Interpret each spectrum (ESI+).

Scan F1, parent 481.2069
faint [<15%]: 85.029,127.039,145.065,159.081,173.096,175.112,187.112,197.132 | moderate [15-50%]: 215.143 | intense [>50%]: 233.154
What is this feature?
The ion is C24H33O10+. Likely class: Prenol lipids. Estimated probability 0.99. Retention time: 4.6 min.
Annotated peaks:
- 85.029 = C4H5O2+
- 127.039 = C6H7O3+
- 145.065 = C10H9O+
- 159.081 = C11H11O+
- 173.096 = C12H13O+
- 175.112 = C12H15O+
- 187.112 = C13H15O+
- 197.132 = C15H17+
- 215.143 = C15H19O+
- 233.154 = C15H21O2+

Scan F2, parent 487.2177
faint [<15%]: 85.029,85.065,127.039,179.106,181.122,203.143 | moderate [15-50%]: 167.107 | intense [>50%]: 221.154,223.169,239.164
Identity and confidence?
Best ion formula, uncertain: C23H35O11+. Estimated probability 0.76. Retention time: 4.6 min.
Annotated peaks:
- 85.029 = C4H5O2+
- 85.065 = C5H9O+
- 127.039 = C6H7O3+
- 167.107 = C10H15O2+
- 179.106 = C11H15O2+
- 181.122 = C11H17O2+
- 203.143 = C14H19O+
- 221.154 = C14H21O2+
- 223.169 = C14H23O2+
- 239.164 = C14H23O3+

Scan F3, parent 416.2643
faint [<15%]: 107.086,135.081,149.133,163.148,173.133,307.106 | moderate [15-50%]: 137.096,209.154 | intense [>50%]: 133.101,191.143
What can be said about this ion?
Best ion formula, uncertain: C21H38NO7+. Estimated probability 0.76. Retention time: 4.7 min.
Annotated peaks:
- 133.101 = C10H13+
- 137.096 = C9H13O+
- 149.133 = C11H17+
- 173.133 = C13H17+
- 191.143 = C13H19O+
- 209.154 = C13H21O2+

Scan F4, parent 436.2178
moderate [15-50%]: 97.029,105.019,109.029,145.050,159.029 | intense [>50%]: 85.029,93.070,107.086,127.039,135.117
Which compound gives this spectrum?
Likely formula C19H30O10 ([M+NH4]+, ion C19H34NO10+). Estimated probability 0.99. Retention time: 4.7 min.
Annotated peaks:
- 85.029 = C4H5O2+
- 93.070 = C7H9+
- 97.029 = C5H5O2+
- 105.019 = C3H5O4+
- 107.086 = C8H11+
- 109.029 = C6H5O2+
- 127.039 = C6H7O3+
- 135.117 = C10H15+
- 145.050 = C6H9O4+
- 159.029 = C6H7O5+
Structure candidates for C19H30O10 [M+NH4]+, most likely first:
- CC(C)C1=CC(OC2OC(COC(=O)CC(=O)O)C(O)C(O)C2O)C(C)(O)CC1 10%
- CC(C)C1=C(OC2OC(COC(=O)CC(=O)O)C(O)C(O)C2O)CC(C)(O)CC1 4%
- none of these 86%

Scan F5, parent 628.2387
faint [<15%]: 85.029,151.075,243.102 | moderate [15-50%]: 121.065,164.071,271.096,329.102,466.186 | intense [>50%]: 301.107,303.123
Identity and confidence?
Likely formula C32H37NO12 ([M+H]+, ion C32H38NO12+). Estimated probability 0.91. Retention time: 4.7 min.
Annotated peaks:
- 85.029 = C4H5O2+
- 121.065 = C8H9O+
- 151.075 = C9H11O2+
- 164.071 = C9H10NO2+
- 243.102 = C15H15O3+
- 271.096 = C16H15O4+
- 301.107 = C17H17O5+
- 303.123 = C17H19O5+
- 329.102 = C18H17O6+
- 466.186 = C26H28NO7+ (C6H10O5 lost)

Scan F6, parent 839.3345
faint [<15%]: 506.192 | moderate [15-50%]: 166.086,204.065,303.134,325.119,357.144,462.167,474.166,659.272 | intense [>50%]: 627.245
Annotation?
Likely formula C41H50N4O15 ([M+H]+, ion C41H51N4O15+). Likely class: Tetrapyrroles and derivatives. Estimated probability 0.98. Retention time: 4.7 min.
Annotated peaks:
- 166.086 = C9H12NO2+
- 204.065 = C11H10NO3+
- 303.134 = C16H19N2O4+
- 325.119 = C18H17N2O4+
- 357.144 = C19H21N2O5+
- 462.167 = C25H24N3O6+
- 474.166 = C26H24N3O6+
- 506.192 = C27H28N3O7+
- 659.272 = C35H39N4O9+ (C6H12O6 lost)
Structure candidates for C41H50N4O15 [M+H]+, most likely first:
- Ep-PxB-2, COC(=O)C1C(=O)c2c([nH]c(Cc3[nH]c(C=O)c(C)c3CCOC3OC(CO)C(O)C(O)C3O)c2C)C1c1[nH]c(C=C2NC(=O)C(C(O)CO)=C2C)c(C)c1CCC(=O)O 30%
- none of these 70%

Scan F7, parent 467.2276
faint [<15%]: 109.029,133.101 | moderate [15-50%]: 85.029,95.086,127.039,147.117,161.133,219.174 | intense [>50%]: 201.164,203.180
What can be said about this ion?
The ion is C24H35O9+. Likely class: Prenol lipids. Estimated probability 0.93. Retention time: 4.7 min.
Annotated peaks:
- 85.029 = C4H5O2+
- 95.086 = C7H11+
- 109.029 = C6H5O2+
- 127.039 = C6H7O3+
- 133.101 = C10H13+
- 147.117 = C11H15+
- 161.133 = C12H17+
- 201.164 = C15H21+
- 203.180 = C15H23+
- 219.174 = C15H23O+

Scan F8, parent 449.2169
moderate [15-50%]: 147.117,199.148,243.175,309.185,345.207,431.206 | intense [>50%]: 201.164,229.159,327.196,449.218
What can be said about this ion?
Best ion formula, uncertain: C24H33O8+. Estimated probability 0.78. Retention time: 4.7 min.
Annotated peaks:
- 147.117 = C11H15+
- 199.148 = C15H19+
- 201.164 = C15H21+
- 229.159 = C16H21O+
- 243.175 = C17H23O+
- 309.185 = C21H25O2+ (C3H8O6 lost)
- 327.196 = C21H27O3+ (C3H6O5 lost)
- 345.207 = C21H29O4+ (C3H4O4 lost)
- 431.206 = C24H31O7+ (H2O lost)
- 449.218 = C24H33O8+ (precursor)

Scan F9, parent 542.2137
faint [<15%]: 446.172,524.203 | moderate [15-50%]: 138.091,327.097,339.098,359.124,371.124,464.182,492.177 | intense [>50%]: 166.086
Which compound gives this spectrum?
Likely formula C27H31N3O9 ([M+H]+, ion C27H32N3O9+). Estimated probability 0.99. Retention time: 4.8 min.
Annotated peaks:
- 138.091 = C8H12NO+
- 166.086 = C9H12NO2+
- 327.097 = C17H15N2O5+
- 339.098 = C18H15N2O5+
- 359.124 = C18H19N2O6+ (C9H13NO3 lost)
- 371.124 = C19H19N2O6+ (C8H13NO3 lost)
- 446.172 = C25H24N3O5+ (C2H8O4 lost)
- 464.182 = C25H26N3O6+ (C2H6O3 lost)
- 492.177 = C26H26N3O7+ (CH6O2 lost)
- 524.203 = C27H30N3O8+ (H2O lost)

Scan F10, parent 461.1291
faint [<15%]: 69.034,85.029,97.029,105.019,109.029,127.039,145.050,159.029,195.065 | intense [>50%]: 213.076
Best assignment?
The ion is C19H25O13+. Likely class: Organooxygen compounds. Estimated probability 0.99. Retention time: 4.8 min.
Annotated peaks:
- 85.029 = C4H5O2+
- 109.029 = C6H5O2+
- 127.039 = C6H7O3+
- 195.065 = C10H11O4+
- 213.076 = C10H13O5+

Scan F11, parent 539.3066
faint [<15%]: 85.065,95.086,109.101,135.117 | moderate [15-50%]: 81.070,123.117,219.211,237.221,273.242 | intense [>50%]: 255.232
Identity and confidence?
Likely formula C25H46O12 ([M+H]+, ion C25H47O12+). Estimated probability 0.97. Retention time: 4.8 min.
Annotated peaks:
- 81.070 = C6H9+
- 85.065 = C5H9O+
- 95.086 = C7H11+
- 109.101 = C8H13+
- 123.117 = C9H15+
- 135.117 = C10H15+
- 219.211 = C16H27+
- 237.221 = C16H29O+
- 255.232 = C16H31O2+
- 273.242 = C16H33O3+

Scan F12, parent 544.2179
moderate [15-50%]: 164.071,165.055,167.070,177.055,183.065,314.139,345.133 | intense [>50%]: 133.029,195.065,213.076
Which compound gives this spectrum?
Best ion formula, uncertain: C28H34NO10+. Estimated probability 0.74. Retention time: 4.8 min.
Annotated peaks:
- 133.029 = C8H5O2+
- 164.071 = C9H10NO2+
- 165.055 = C9H9O3+
- 167.070 = C9H11O3+
- 177.055 = C10H9O3+
- 183.065 = C9H11O4+
- 195.065 = C10H11O4+
- 213.076 = C10H13O5+
- 314.139 = C18H20NO4+
- 345.133 = C19H21O6+ (C9H13NO4 lost)

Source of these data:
Study organism: Viridiplantae
MS platform: Orbitrap Fusion
Run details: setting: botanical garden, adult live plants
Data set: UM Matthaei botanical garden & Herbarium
Tags: Plant peptides
Accession: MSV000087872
